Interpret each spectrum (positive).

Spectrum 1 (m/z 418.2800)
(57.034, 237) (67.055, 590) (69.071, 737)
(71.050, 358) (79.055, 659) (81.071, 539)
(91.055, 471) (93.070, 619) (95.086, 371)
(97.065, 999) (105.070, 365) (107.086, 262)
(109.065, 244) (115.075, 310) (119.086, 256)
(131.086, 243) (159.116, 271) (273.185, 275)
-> C21H40NO7+; most likely C21H36O7 as [M+NH4]+. No structure assigned. Energy setting: 27.5.
Assigned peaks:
m/z 273.185 C18H25O2+ (loss of C3H15NO5)
m/z 159.116 C12H15+
m/z 131.086 C10H11+
m/z 119.086 C9H11+
m/z 115.075 C6H11O2+
m/z 109.065 C7H9O+
m/z 107.086 C8H11+
m/z 105.070 C8H9+
m/z 97.065 C6H9O+
m/z 95.086 C7H11+
m/z 93.070 C7H9+
m/z 91.055 C7H7+
m/z 81.071 C6H9+
m/z 79.055 C6H7+
m/z 71.050 C4H7O+
m/z 69.071 C5H9+
m/z 67.055 C5H7+
m/z 57.034 C3H5O+

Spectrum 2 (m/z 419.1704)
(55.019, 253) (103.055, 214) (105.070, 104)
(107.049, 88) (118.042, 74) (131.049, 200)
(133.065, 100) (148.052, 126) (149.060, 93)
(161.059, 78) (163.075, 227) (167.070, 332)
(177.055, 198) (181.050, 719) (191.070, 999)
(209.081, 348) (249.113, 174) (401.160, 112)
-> Ion formula C22H27O8+; adduct and structure open. Energy setting: 27.5.
Assigned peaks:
m/z 401.160 C22H25O7+ (loss of H2O)
m/z 249.113 C14H17O4+ (loss of C8H10O4)
m/z 209.081 C11H13O4+
m/z 191.070 C11H11O3+
m/z 181.050 C9H9O4+
m/z 177.055 C10H9O3+
m/z 167.070 C9H11O3+
m/z 163.075 C10H11O2+
m/z 161.059 C10H9O2+
m/z 149.060 C9H9O2+
m/z 148.052 C9H8O2+•
m/z 133.065 C9H9O+
m/z 131.049 C9H7O+
m/z 107.049 C7H7O+
m/z 105.070 C8H9+
m/z 103.055 C8H7+
m/z 55.019 C3H3O+
Ranked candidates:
syringaresinol, COc1cc(C2OCC3C(c4cc(OC)c(O)c(OC)c4)OCC23)cc(OC)c1O as [M+H]+ (14%)
COc1cc(C(O)C(CO)Oc2c(OC)cc(C=CCO)cc2OC)cc(OC)c1O as [M+H-H2O]+ (4%)
COc1cc(C2OC(c3cc(OC)c(O)c(OC)c3)C(CO)C2CO)cc(OC)c1O as [M+H-H2O]+ (4%)
not listed (78%)

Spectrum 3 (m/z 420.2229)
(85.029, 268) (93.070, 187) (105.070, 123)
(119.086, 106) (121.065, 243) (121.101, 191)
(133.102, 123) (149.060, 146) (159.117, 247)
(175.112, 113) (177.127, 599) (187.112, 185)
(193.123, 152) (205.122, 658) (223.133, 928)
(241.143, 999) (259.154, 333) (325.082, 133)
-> C19H34NO9+; most likely C19H30O9 as [M+NH4]+. No structure assigned. Energy setting: 27.5.
Assigned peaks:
m/z 259.154 C13H23O5+ (loss of C6H11NO4)
m/z 241.143 C13H21O4+ (loss of C6H13NO5)
m/z 223.133 C13H19O3+ (loss of C6H15NO6)
m/z 205.122 C13H17O2+
m/z 193.123 C12H17O2+
m/z 187.112 C13H15O+
m/z 177.127 C12H17O+
m/z 175.112 C12H15O+
m/z 159.117 C12H15+
m/z 149.060 C9H9O2+
m/z 133.102 C10H13+
m/z 121.101 C9H13+
m/z 121.065 C8H9O+
m/z 119.086 C9H11+
m/z 105.070 C8H9+
m/z 93.070 C7H9+
m/z 85.029 C4H5O2+

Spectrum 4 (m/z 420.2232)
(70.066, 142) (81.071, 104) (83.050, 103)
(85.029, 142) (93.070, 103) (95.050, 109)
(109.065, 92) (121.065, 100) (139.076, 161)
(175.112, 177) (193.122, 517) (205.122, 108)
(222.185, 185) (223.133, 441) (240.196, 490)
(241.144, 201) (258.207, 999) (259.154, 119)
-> Ion formula C19H34NO9+; adduct and structure open. Energy setting: 27.5.
Assigned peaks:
m/z 259.154 C13H23O5+ (loss of C6H11NO4)
m/z 258.207 C14H28NO3+ (loss of C5H6O6)
m/z 241.144 C13H21O4+ (loss of C6H13NO5)
m/z 240.196 C14H26NO2+ (loss of C5H8O7)
m/z 223.133 C13H19O3+ (loss of C6H15NO6)
m/z 222.185 C14H24NO+ (loss of C5H10O8)
m/z 205.122 C13H17O2+
m/z 193.122 C12H17O2+
m/z 175.112 C12H15O+
m/z 139.076 C8H11O2+
m/z 121.065 C8H9O+
m/z 109.065 C7H9O+
m/z 95.050 C6H7O+
m/z 93.070 C7H9+
m/z 85.029 C4H5O2+
m/z 83.050 C5H7O+
m/z 81.071 C6H9+

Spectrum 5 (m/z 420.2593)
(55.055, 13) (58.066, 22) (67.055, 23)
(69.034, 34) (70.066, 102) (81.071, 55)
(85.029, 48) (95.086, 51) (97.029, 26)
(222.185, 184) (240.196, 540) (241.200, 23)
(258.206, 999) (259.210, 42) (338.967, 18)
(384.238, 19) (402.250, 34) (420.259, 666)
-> C20H38NO8+; most likely C20H37NO8 as [M+H]+. No structure assigned. Class: Fatty Acyls. Energy setting: 27.5.
Assigned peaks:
m/z 420.259 C20H38NO8+ precursor
m/z 258.206 C14H28NO3+ (loss of C6H10O5)
m/z 240.196 C14H26NO2+ (loss of C6H12O6)
m/z 222.185 C14H24NO+ (loss of C6H14O7)
m/z 95.086 C7H11+
m/z 85.029 C4H5O2+
m/z 81.071 C6H9+
m/z 70.066 C4H8N+

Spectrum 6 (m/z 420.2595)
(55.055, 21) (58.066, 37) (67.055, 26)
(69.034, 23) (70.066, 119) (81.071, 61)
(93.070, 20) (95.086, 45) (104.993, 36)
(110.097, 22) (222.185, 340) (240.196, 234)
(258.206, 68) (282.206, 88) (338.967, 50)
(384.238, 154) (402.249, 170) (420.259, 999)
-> C20H38NO8+; most likely C20H37NO8 as [M+H]+. No structure assigned. Energy setting: 27.5.
Assigned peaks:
m/z 420.259 C20H38NO8+ precursor
m/z 402.249 C20H36NO7+ (loss of H2O)
m/z 384.238 C20H34NO6+ (loss of 2 H2O)
m/z 282.206 C16H28NO3+ (loss of C4H10O5)
m/z 258.206 C14H28NO3+ (loss of C6H10O5)
m/z 240.196 C14H26NO2+ (loss of C6H12O6)
m/z 222.185 C14H24NO+ (loss of C6H14O7)
m/z 110.097 C7H12N+
m/z 95.086 C7H11+
m/z 93.070 C7H9+
m/z 81.071 C6H9+
m/z 70.066 C4H8N+
m/z 69.034 C4H5O+
m/z 67.055 C5H7+
m/z 58.066 C3H8N+
m/z 55.055 C4H7+
Ranked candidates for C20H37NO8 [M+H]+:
C=CCCCCCCCC(=O)NC(COC1OC(CO)C(O)C(O)C1O)C(C)O (15%)
CC1NC(CCCCCCCC(=O)O)CCC1OC1OC(CO)C(O)C(O)C1O (in silico) (3%)
not listed (82%)

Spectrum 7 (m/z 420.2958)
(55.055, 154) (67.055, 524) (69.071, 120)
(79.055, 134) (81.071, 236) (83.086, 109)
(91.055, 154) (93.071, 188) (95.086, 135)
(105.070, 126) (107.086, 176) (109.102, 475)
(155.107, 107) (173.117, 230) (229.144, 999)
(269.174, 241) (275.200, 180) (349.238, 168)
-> C21H42NO7+; most likely C21H38O7 as [M+NH4]+. No structure assigned. Energy setting: 27.5.
Assigned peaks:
m/z 349.238 C21H33O4+ (loss of H9NO3)
m/z 275.200 C18H27O2+ (loss of C3H15NO5)
m/z 229.144 C12H21O4+ (loss of C9H21NO3)
m/z 173.117 C9H17O3+
m/z 155.107 C9H15O2+
m/z 109.102 C8H13+
m/z 107.086 C8H11+
m/z 105.070 C8H9+
m/z 95.086 C7H11+
m/z 93.071 C7H9+
m/z 91.055 C7H7+
m/z 83.086 C6H11+
m/z 81.071 C6H9+
m/z 79.055 C6H7+
m/z 69.071 C5H9+
m/z 67.055 C5H7+
m/z 55.055 C4H7+

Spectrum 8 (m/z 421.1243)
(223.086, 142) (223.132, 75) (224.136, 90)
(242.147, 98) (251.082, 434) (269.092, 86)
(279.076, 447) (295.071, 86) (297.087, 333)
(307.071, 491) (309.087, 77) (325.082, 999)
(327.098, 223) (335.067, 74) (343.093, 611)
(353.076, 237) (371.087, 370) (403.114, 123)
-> Ion formula probably C19H21N2O9+. Energy setting: 27.5.
Assigned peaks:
m/z 403.114 C19H19N2O8+ (loss of H2O)
m/z 371.087 C18H15N2O7+ (loss of CH6O2)
m/z 353.076 C18H13N2O6+ (loss of CH8O3)
m/z 343.093 C17H15N2O6+ (loss of C2H6O3)
m/z 335.067 C18H11N2O5+ (loss of CH10O4)
m/z 327.098 C17H15N2O5+ (loss of C2H6O4)
m/z 325.082 C17H13N2O5+ (loss of C2H8O4)
m/z 309.087 C17H13N2O4+ (loss of C2H8O5)
m/z 307.071 C17H11N2O4+ (loss of C2H10O5)
m/z 297.087 C16H13N2O4+ (loss of C3H8O5)
m/z 295.071 C16H11N2O4+ (loss of C3H10O5)
m/z 279.076 C16H11N2O3+ (loss of C3H10O6)
m/z 269.092 C15H13N2O3+ (loss of C4H8O6)
m/z 251.082 C15H11N2O2+ (loss of C4H10O7)
m/z 223.086 C14H11N2O+ (loss of C5H10O8)

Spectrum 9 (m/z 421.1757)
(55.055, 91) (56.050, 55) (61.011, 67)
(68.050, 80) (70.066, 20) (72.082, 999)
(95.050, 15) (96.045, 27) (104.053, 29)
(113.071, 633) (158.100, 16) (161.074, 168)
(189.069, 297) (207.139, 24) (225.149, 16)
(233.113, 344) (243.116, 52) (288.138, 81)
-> C16H29N4O7S+; most likely C16H28N4O7S as [M+H]+. No structure assigned. Class: Carboxylic acids and derivatives. Energy setting: 27.5.
Assigned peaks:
m/z 288.138 C12H22N3O3S+ (loss of C4H7NO4)
m/z 243.116 C11H19N2O2S+ (loss of C5H10N2O5)
m/z 233.113 C9H17N2O5+ (loss of C7H12N2O2S)
m/z 161.074 C6H13N2OS+
m/z 113.071 C5H9N2O+
m/z 72.082 C4H10N+
m/z 68.050 C4H6N+
m/z 61.011 C2H5S+
m/z 56.050 C3H6N+
m/z 55.055 C4H7+
Ranked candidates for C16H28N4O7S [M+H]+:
CSCCC(NC(=O)CN)C(=O)NC(C(=O)NC(CC(=O)O)C(=O)O)C(C)C (in silico) (16%)
not listed (84%)

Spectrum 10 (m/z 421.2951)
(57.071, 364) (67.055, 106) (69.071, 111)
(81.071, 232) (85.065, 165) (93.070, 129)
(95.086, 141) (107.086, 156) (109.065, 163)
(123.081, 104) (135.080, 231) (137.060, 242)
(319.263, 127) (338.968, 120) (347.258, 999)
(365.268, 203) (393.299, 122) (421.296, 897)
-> Ion formula C25H41O5+; adduct and structure open. Energy setting: 27.5.
Assigned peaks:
m/z 421.296 C25H41O5+ precursor
m/z 393.299 C24H41O4+ (loss of CO)
m/z 365.268 C22H37O4+ (loss of C3H4O)
m/z 347.258 C22H35O3+ (loss of C3H6O2)
m/z 319.263 C21H35O2+ (loss of C4H6O3)
m/z 137.060 C8H9O2+
m/z 135.080 C9H11O+
m/z 123.081 C8H11O+
m/z 109.065 C7H9O+
m/z 107.086 C8H11+
m/z 95.086 C7H11+
m/z 93.070 C7H9+
m/z 85.065 C5H9O+
m/z 81.071 C6H9+
m/z 69.071 C5H9+
m/z 67.055 C5H7+
m/z 57.071 C4H9+

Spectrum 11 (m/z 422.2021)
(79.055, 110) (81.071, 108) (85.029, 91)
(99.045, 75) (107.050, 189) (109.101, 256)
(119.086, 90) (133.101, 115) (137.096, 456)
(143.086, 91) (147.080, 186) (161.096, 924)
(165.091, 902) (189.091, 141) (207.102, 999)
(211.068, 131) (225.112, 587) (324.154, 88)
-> C18H32NO10+; most likely C18H28O10 as [M+NH4]+. No structure assigned. Energy setting: 27.5.
Assigned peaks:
m/z 225.112 C12H17O4+ (loss of C6H15NO6)
m/z 207.102 C12H15O3+
m/z 189.091 C12H13O2+
m/z 165.091 C10H13O2+
m/z 161.096 C11H13O+
m/z 147.080 C10H11O+
m/z 143.086 C11H11+
m/z 137.096 C9H13O+
m/z 133.101 C10H13+
m/z 119.086 C9H11+
m/z 109.101 C8H13+
m/z 107.050 C7H7O+
m/z 99.045 C5H7O2+
m/z 85.029 C4H5O2+
m/z 81.071 C6H9+
m/z 79.055 C6H7+
Ranked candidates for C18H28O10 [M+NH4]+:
CC(=CC=CCC(C)C(O)CC(=O)O)C(=O)OC1OC(CO)C(O)C(O)C1O (6%)
CC(=CC=CCC(C)C(CC(=O)O)OC1OC(CO)C(O)C(O)C1O)C(=O)O (4%)
not listed (90%)

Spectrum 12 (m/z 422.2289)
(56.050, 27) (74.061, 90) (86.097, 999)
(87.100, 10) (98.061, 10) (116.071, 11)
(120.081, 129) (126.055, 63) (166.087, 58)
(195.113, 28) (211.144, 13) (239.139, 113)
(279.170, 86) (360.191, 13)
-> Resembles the [M+H]+ spectrum of 2-[(2R)-2-[(2R)-2-formamido-4-(methylsulfanyl)butanamido]-4-methylpentanamido]-3-phenylpropanoic acid (CSCCC(NC=O)C(=O)NC(CC(C)C)C(=O)NC(Cc1ccccc1)C(=O)O, m/z 438.2057); the precursor differs by +O -S. (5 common, 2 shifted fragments) So [M+H]+ of C21H31N3O6. Treat the relationship as a lead only. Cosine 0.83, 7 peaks. Energy setting: 27.5.
Assigned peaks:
m/z 279.170 C15H23N2O3+ (loss of C6H9NO3)
m/z 239.139 C12H19N2O3+ (loss of C9H13NO3)
m/z 211.144 C11H19N2O2+
m/z 166.087 C9H12NO2+
m/z 120.081 C8H10N+
m/z 86.097 C5H12N+
m/z 56.050 C3H6N+

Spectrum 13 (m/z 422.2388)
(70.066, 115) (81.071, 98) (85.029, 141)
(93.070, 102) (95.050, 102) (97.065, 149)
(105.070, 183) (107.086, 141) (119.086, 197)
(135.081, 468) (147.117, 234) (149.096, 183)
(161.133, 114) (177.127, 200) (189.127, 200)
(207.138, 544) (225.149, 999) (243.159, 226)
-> C19H36NO9+; most likely C19H32O9 as [M+NH4]+. No structure assigned. Energy setting: 27.5.
Assigned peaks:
m/z 243.159 C13H23O4+ (loss of C6H13NO5)
m/z 225.149 C13H21O3+ (loss of C6H15NO6)
m/z 207.138 C13H19O2+
m/z 189.127 C13H17O+
m/z 177.127 C12H17O+
m/z 161.133 C12H17+
m/z 149.096 C10H13O+
m/z 147.117 C11H15+
m/z 135.081 C9H11O+
m/z 119.086 C9H11+
m/z 107.086 C8H11+
m/z 105.070 C8H9+
m/z 97.065 C6H9O+
m/z 95.050 C6H7O+
m/z 93.070 C7H9+
m/z 85.029 C4H5O2+
m/z 81.071 C6H9+

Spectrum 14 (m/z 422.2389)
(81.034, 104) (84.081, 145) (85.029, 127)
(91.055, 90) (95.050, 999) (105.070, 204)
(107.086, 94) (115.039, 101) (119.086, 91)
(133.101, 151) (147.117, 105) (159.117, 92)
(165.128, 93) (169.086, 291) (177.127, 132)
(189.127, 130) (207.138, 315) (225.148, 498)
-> C19H36NO9+; most likely C19H32O9 as [M+NH4]+. No structure assigned. Energy setting: 27.5.
Assigned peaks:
m/z 225.148 C13H21O3+ (loss of C6H15NO6)
m/z 207.138 C13H19O2+
m/z 189.127 C13H17O+
m/z 177.127 C12H17O+
m/z 169.086 C9H13O3+
m/z 165.128 C11H17O+
m/z 159.117 C12H15+
m/z 147.117 C11H15+
m/z 133.101 C10H13+
m/z 119.086 C9H11+
m/z 115.039 C5H7O3+
m/z 107.086 C8H11+
m/z 105.070 C8H9+
m/z 95.050 C6H7O+
m/z 91.055 C7H7+
m/z 85.029 C4H5O2+
m/z 81.034 C5H5O+

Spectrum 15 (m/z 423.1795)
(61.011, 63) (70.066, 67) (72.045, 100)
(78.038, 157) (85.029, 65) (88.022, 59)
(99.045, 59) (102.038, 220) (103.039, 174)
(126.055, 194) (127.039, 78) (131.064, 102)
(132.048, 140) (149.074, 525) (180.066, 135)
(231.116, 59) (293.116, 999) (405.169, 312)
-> C17H31N2O8S+; most likely C17H30N2O8S as [M+H]+. No structure assigned. Energy setting: 27.5.
Assigned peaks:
m/z 405.169 C17H29N2O7S+ (loss of H2O)
m/z 293.116 C11H21N2O5S+ (loss of C6H10O3)
m/z 231.116 C10H19N2O2S+ (loss of C7H12O6)
m/z 180.066 C9H10NO3+
m/z 149.074 C5H13N2OS+
m/z 132.048 C5H10NOS+
m/z 131.064 C5H11N2S+
m/z 127.039 C6H7O3+
m/z 126.055 C6H8NO2+
m/z 103.039 C4H7O3+
m/z 102.038 C4H8NS+
m/z 99.045 C5H7O2+
m/z 88.022 C3H6NS+
m/z 85.029 C4H5O2+
m/z 78.038 C2H8NS+
m/z 72.045 C3H6NO+
m/z 70.066 C4H8N+
m/z 61.011 C2H5S+
Ranked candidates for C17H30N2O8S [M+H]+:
CC(C)(CO)C(O)C(=O)NCCC(=O)NCCSC(=O)CC(O)CCC(=O)O (11%)
CC(O)(CC(=O)O)CC(=O)SCCNC(=O)CCNC(=O)C(O)C(C)(C)CO (in silico) (5%)
not listed (84%)

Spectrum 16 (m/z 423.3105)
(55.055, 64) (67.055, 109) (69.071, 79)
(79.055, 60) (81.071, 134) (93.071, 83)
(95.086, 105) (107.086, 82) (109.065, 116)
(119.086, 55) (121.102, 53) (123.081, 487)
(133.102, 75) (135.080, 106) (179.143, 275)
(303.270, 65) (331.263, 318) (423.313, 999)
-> C25H43O5+; most likely C25H42O5 as [M+H]+. No structure assigned. Energy setting: 27.5.
Assigned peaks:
m/z 423.313 C25H43O5+ precursor
m/z 331.263 C22H35O2+ (loss of C3H8O3)
m/z 179.143 C12H19O+
m/z 135.080 C9H11O+
m/z 133.102 C10H13+
m/z 123.081 C8H11O+
m/z 121.102 C9H13+
m/z 119.086 C9H11+
m/z 109.065 C7H9O+
m/z 107.086 C8H11+
m/z 95.086 C7H11+
m/z 93.071 C7H9+
m/z 81.071 C6H9+
m/z 79.055 C6H7+
m/z 69.071 C5H9+
m/z 67.055 C5H7+
m/z 55.055 C4H7+
Ranked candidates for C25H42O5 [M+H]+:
CCCCCc1oc(C=CCCCCCCCCC(=O)OCC(O)CO)c(C)c1C (in silico) (16%)
not listed (84%)

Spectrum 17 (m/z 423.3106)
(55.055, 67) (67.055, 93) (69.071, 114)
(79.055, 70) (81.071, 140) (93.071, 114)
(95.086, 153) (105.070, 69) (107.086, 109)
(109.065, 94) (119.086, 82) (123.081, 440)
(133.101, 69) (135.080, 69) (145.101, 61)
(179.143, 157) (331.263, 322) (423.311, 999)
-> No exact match. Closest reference: MG 18:3 ([M+H]+ 353.2686), shifted by +70.0419 (+C4H6O). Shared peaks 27, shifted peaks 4. That gives C25H42O5 ([M+H]+). The link is tentative. Energy setting: 27.5.
Assigned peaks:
m/z 423.311 C25H43O5+ precursor
m/z 331.263 C22H35O2+ (loss of C3H8O3)
m/z 179.143 C12H19O+
m/z 145.101 C11H13+
m/z 135.080 C9H11O+
m/z 133.101 C10H13+
m/z 119.086 C9H11+
m/z 107.086 C8H11+
m/z 105.070 C8H9+
m/z 95.086 C7H11+
m/z 93.071 C7H9+
m/z 81.071 C6H9+
m/z 79.055 C6H7+
m/z 69.071 C5H9+
m/z 67.055 C5H7+
m/z 55.055 C4H7+

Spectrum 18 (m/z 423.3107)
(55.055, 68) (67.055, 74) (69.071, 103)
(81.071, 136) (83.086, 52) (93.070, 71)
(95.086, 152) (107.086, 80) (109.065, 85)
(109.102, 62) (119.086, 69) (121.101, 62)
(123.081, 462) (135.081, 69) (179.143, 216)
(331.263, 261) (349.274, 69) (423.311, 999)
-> C25H43O5+; most likely C25H42O5 as [M+H]+. No structure assigned. Energy setting: 27.5.
Assigned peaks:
m/z 423.311 C25H43O5+ precursor
m/z 349.274 C22H37O3+ (loss of C3H6O2)
m/z 331.263 C22H35O2+ (loss of C3H8O3)
m/z 179.143 C12H19O+
m/z 135.081 C9H11O+
m/z 123.081 C8H11O+
m/z 121.101 C9H13+
m/z 119.086 C9H11+
m/z 109.102 C8H13+
m/z 109.065 C7H9O+
m/z 107.086 C8H11+
m/z 95.086 C7H11+
m/z 93.070 C7H9+
m/z 83.086 C6H11+
m/z 81.071 C6H9+
m/z 69.071 C5H9+
m/z 67.055 C5H7+
m/z 55.055 C4H7+
Ranked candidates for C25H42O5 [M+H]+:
CCCCCc1oc(C=CCCCCCCCCC(=O)OCC(O)CO)c(C)c1C (in silico) (16%)
not listed (84%)

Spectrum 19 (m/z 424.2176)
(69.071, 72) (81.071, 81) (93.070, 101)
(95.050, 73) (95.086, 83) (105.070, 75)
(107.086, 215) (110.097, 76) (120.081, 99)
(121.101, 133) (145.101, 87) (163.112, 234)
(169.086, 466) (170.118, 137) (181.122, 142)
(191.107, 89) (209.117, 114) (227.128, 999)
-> C18H34NO10+; most likely C18H30O10 as [M+NH4]+. No structure assigned. Energy setting: 27.5.
Assigned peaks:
m/z 227.128 C12H19O4+ (loss of C6H15NO6)
m/z 209.117 C12H17O3+
m/z 191.107 C12H15O2+
m/z 181.122 C11H17O2+
m/z 170.118 C9H16NO2+
m/z 169.086 C9H13O3+
m/z 163.112 C11H15O+
m/z 145.101 C11H13+
m/z 121.101 C9H13+
m/z 107.086 C8H11+
m/z 105.070 C8H9+
m/z 95.086 C7H11+
m/z 95.050 C6H7O+
m/z 93.070 C7H9+
m/z 81.071 C6H9+
m/z 69.071 C5H9+

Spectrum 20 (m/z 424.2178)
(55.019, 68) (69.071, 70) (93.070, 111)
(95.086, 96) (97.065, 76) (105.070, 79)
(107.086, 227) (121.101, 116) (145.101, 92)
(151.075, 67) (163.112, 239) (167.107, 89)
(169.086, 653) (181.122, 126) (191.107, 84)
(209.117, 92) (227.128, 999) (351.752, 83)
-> C18H34NO10+; most likely C18H30O10 as [M+NH4]+. No structure assigned. Energy setting: 27.5.
Assigned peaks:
m/z 227.128 C12H19O4+ (loss of C6H15NO6)
m/z 209.117 C12H17O3+
m/z 191.107 C12H15O2+
m/z 181.122 C11H17O2+
m/z 169.086 C9H13O3+
m/z 167.107 C10H15O2+
m/z 163.112 C11H15O+
m/z 151.075 C9H11O2+
m/z 145.101 C11H13+
m/z 121.101 C9H13+
m/z 107.086 C8H11+
m/z 105.070 C8H9+
m/z 97.065 C6H9O+
m/z 95.086 C7H11+
m/z 93.070 C7H9+
m/z 69.071 C5H9+
m/z 55.019 C3H3O+

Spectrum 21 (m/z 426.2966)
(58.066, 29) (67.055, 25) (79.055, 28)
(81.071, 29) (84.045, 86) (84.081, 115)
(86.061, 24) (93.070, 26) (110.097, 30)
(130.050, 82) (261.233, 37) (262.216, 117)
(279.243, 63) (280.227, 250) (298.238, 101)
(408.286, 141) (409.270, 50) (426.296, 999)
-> Ion formula C22H40N3O5+; adduct and structure open. Class: Carboxylic acids and derivatives. Energy setting: 27.5.
Assigned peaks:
m/z 426.296 C22H40N3O5+ precursor
m/z 409.270 C22H37N2O5+ (loss of NH3)
m/z 408.286 C22H38N3O4+ (loss of H2O)
m/z 298.238 C17H32NO3+ (loss of C5H8N2O2)
m/z 280.227 C17H30NO2+ (loss of C5H10N2O3)
m/z 279.243 C17H31N2O+ (loss of C5H9NO4)
m/z 262.216 C17H28NO+ (loss of C5H12N2O4)
m/z 261.233 C17H29N2+ (loss of C5H11NO5)
m/z 130.050 C5H8NO3+
m/z 110.097 C7H12N+
m/z 93.070 C7H9+
m/z 86.061 C4H8NO+
m/z 84.081 C5H10N+
m/z 84.045 C4H6NO+
m/z 81.071 C6H9+
m/z 79.055 C6H7+
m/z 67.055 C5H7+
m/z 58.066 C3H8N+

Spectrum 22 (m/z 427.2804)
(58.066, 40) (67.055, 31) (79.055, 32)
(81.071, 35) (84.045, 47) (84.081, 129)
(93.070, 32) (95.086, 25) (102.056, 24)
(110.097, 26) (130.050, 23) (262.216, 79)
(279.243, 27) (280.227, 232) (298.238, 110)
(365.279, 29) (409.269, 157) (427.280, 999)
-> C22H39N2O6+; most likely C22H38N2O6 as [M+H]+. No structure assigned. Class: Carboxylic acids and derivatives. Energy setting: 27.5.
Assigned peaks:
m/z 427.280 C22H39N2O6+ precursor
m/z 409.269 C22H37N2O5+ (loss of H2O)
m/z 365.279 C21H37N2O3+ (loss of CH2O3)
m/z 298.238 C17H32NO3+ (loss of C5H7NO3)
m/z 280.227 C17H30NO2+ (loss of C5H9NO4)
m/z 279.243 C17H31N2O+ (loss of C5H8O5)
m/z 262.216 C17H28NO+ (loss of C5H11NO5)
m/z 130.050 C5H8NO3+
m/z 110.097 C7H12N+
m/z 102.056 C4H8NO2+
m/z 95.086 C7H11+
m/z 93.070 C7H9+
m/z 84.081 C5H10N+
m/z 84.045 C4H6NO+
m/z 81.071 C6H9+
m/z 79.055 C6H7+
m/z 67.055 C5H7+
m/z 58.066 C3H8N+

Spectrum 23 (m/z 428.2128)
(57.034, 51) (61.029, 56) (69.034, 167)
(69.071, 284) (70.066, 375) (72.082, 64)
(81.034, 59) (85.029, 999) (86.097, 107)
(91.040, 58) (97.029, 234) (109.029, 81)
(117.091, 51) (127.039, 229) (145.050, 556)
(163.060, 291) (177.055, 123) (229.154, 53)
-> Ion formula C17H34NO11+; adduct and structure open. Energy setting: 27.5.
Assigned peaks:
m/z 177.055 C10H9O3+
m/z 163.060 C6H11O5+
m/z 145.050 C6H9O4+
m/z 127.039 C6H7O3+
m/z 117.091 C6H13O2+
m/z 109.029 C6H5O2+
m/z 97.029 C5H5O2+
m/z 91.040 C3H7O3+
m/z 85.029 C4H5O2+
m/z 81.034 C5H5O+
m/z 69.071 C5H9+
m/z 69.034 C4H5O+
m/z 61.029 C2H5O2+
m/z 57.034 C3H5O+

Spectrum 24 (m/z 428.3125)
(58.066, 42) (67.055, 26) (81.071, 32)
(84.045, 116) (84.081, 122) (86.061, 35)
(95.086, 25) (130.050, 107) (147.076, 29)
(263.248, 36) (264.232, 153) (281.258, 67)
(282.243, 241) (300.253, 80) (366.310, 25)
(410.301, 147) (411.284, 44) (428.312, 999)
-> C22H42N3O5+; most likely C22H41N3O5 as [M+H]+. No structure assigned. Class: Carboxylic acids and derivatives. Energy setting: 27.5.
Assigned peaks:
m/z 428.312 C22H42N3O5+ precursor
m/z 411.284 C22H39N2O5+ (loss of NH3)
m/z 410.301 C22H40N3O4+ (loss of H2O)
m/z 300.253 C17H34NO3+ (loss of C5H8N2O2)
m/z 282.243 C17H32NO2+ (loss of C5H10N2O3)
m/z 281.258 C17H33N2O+ (loss of C5H9NO4)
m/z 264.232 C17H30NO+ (loss of C5H12N2O4)
m/z 263.248 C17H31N2+ (loss of C5H11NO5)
m/z 147.076 C5H11N2O3+
m/z 130.050 C5H8NO3+
m/z 95.086 C7H11+
m/z 86.061 C4H8NO+
m/z 84.081 C5H10N+
m/z 84.045 C4H6NO+
m/z 81.071 C6H9+
m/z 67.055 C5H7+
m/z 58.066 C3H8N+
Ranked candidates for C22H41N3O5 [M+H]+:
CC1NC(CCCCCCCCCCC(=O)NC(CCC(N)=O)C(=O)O)CCC1O (in silico) (12%)
CC1C(O)CCC(CCCCCCCCCC(=O)NC(CCC(N)=O)C(=O)O)N1C (in silico) (10%)
not listed (78%)

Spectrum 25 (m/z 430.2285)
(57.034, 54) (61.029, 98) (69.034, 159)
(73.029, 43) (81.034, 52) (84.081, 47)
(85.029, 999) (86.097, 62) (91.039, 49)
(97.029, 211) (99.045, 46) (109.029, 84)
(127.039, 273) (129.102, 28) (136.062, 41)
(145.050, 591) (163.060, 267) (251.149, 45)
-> C17H36NO11+; most likely C17H32O11 as [M+NH4]+. No structure assigned. Class: Fatty Acyls. Energy setting: 27.5.
Assigned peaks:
m/z 251.149 C11H23O6+ (loss of C6H13NO5)
m/z 163.060 C6H11O5+
m/z 145.050 C6H9O4+
m/z 127.039 C6H7O3+
m/z 109.029 C6H5O2+
m/z 99.045 C5H7O2+
m/z 97.029 C5H5O2+
m/z 91.039 C3H7O3+
m/z 85.029 C4H5O2+
m/z 81.034 C5H5O+
m/z 73.029 C3H5O2+
m/z 69.034 C4H5O+
m/z 61.029 C2H5O2+
m/z 57.034 C3H5O+
Ranked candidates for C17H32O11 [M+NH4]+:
CCCCCOC1OC(CO)C(OC2OC(CO)C(O)C(O)C2O)C(O)C1O (6%)
CCCC(C)OC1OC(COC2OC(CO)C(O)C(O)C2O)C(O)C(O)C1O (4%)
Isopentyl gentiobioside, CC(C)CCOC1OC(COC2OC(CO)C(O)C(O)C2O)C(O)C(O)C1O (3%)
not listed (87%)

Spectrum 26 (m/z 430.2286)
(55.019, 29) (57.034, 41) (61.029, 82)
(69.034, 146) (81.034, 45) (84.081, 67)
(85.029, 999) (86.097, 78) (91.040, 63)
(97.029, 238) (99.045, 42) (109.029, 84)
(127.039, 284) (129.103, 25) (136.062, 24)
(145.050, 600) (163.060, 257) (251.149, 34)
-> C17H36NO11+; most likely C17H32O11 as [M+NH4]+. No structure assigned. Class: Fatty Acyls. Energy setting: 27.5.
Assigned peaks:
m/z 163.060 C6H11O5+
m/z 145.050 C6H9O4+
m/z 127.039 C6H7O3+
m/z 109.029 C6H5O2+
m/z 99.045 C5H7O2+
m/z 97.029 C5H5O2+
m/z 91.040 C3H7O3+
m/z 85.029 C4H5O2+
m/z 81.034 C5H5O+
m/z 69.034 C4H5O+
m/z 61.029 C2H5O2+
m/z 57.034 C3H5O+
Ranked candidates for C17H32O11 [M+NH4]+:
CCCCCOC1OC(CO)C(OC2OC(CO)C(O)C(O)C2O)C(O)C1O (6%)
CCCC(C)OC1OC(COC2OC(CO)C(O)C(O)C2O)C(O)C(O)C1O (4%)
Isopentyl gentiobioside, CC(C)CCOC1OC(COC2OC(CO)C(O)C(O)C2O)C(O)C(O)C1O (3%)
not listed (87%)

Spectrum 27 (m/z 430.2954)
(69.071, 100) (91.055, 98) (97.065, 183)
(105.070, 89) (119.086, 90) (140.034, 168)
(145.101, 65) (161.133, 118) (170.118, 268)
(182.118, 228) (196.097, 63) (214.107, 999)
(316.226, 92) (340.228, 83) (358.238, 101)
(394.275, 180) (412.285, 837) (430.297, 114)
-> [M+H]+ of C26H39NO4; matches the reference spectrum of CCC(C)c1c(O)c(C(=O)C2C3C(C)CC(C)CC3C=CC2C2(C)OC2C)c(O)n1C. Energy setting: 27.5.
Assigned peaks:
m/z 430.297 C26H40NO4+ precursor
m/z 412.285 C26H38NO3+ (loss of H2O)
m/z 394.275 C26H36NO2+ (loss of 2 H2O)
m/z 358.238 C22H32NO3+ (*C1C=CC2CC(C)CC(C)C2C1C(=O)c1c(O)c(C(C)CC)n(C)c1O)
m/z 340.228 C22H30NO2+ (loss of C4H10O2)
m/z 214.107 C10H16NO4+
m/z 196.097 C10H14NO3+ (*C(=O)c1c(O)c(C(C)CC)n(C)c1O)
m/z 182.118 C10H16NO2+
m/z 170.118 C9H16NO2+ (*c1c(O)c(C(C)CC)n(C)c1O)
m/z 161.133 C12H17+
m/z 145.101 C11H13+
m/z 140.034 C6H6NO3+
m/z 119.086 C9H11+
m/z 105.070 C8H9+
m/z 97.065 C6H9O+
m/z 91.055 C7H7+
m/z 69.071 C5H9+

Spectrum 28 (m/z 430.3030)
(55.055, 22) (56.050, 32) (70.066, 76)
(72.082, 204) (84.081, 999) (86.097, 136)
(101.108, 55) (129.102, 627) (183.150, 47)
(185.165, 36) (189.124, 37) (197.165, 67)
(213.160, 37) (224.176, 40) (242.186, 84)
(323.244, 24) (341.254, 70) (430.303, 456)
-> C20H40N5O5+; most likely C20H39N5O5 as [M+H]+. No structure assigned. Energy setting: 27.5.
Assigned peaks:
m/z 430.303 C20H40N5O5+ precursor
m/z 341.254 C17H33N4O3+ (loss of C3H7NO2)
m/z 242.186 C12H24N3O2+ (loss of C8H16N2O3)
m/z 224.176 C12H22N3O+
m/z 197.165 C11H21N2O+
m/z 183.150 C10H19N2O+
m/z 129.102 C6H13N2O+
m/z 101.108 C5H13N2+
m/z 86.097 C5H12N+
m/z 84.081 C5H10N+
m/z 72.082 C4H10N+
m/z 70.066 C4H8N+

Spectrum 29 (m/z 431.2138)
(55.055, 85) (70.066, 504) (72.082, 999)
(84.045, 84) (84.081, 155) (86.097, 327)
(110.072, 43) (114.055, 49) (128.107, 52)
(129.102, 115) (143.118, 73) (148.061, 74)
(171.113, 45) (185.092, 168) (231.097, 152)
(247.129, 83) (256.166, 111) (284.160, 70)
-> C18H31N4O8+; most likely C18H30N4O8 as [M+H]+. No structure assigned. Class: Carboxylic acids and derivatives. Energy setting: 27.5.
Assigned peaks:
m/z 284.160 C13H22N3O4+ (loss of C5H9NO4)
m/z 256.166 C12H22N3O3+ (loss of C6H9NO5)
m/z 247.129 C10H19N2O5+ (loss of C8H12N2O3)
m/z 231.097 C9H15N2O5+
m/z 185.092 C8H13N2O3+
m/z 171.113 C8H15N2O2+
m/z 148.061 C5H10NO4+
m/z 143.118 C7H15N2O+
m/z 129.102 C6H13N2O+
m/z 128.107 C7H14NO+
m/z 114.055 C5H8NO2+
m/z 110.072 C5H8N3+
m/z 86.097 C5H12N+
m/z 84.081 C5H10N+
m/z 84.045 C4H6NO+
m/z 72.082 C4H10N+
m/z 70.066 C4H8N+
m/z 55.055 C4H7+
Ranked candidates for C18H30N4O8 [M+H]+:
CC(=O)NC(C)C(=O)NC(C)C(=O)NC(C(=O)NC(CCC(=O)O)C(=O)O)C(C)C (in silico) (19%)
not listed (81%)

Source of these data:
Organism listed for the study: Pinellia ternata
Acquired on: Q Exactive
Project: Reference metabolome of Pinellia ternata, several tissues, redundant spectra removed
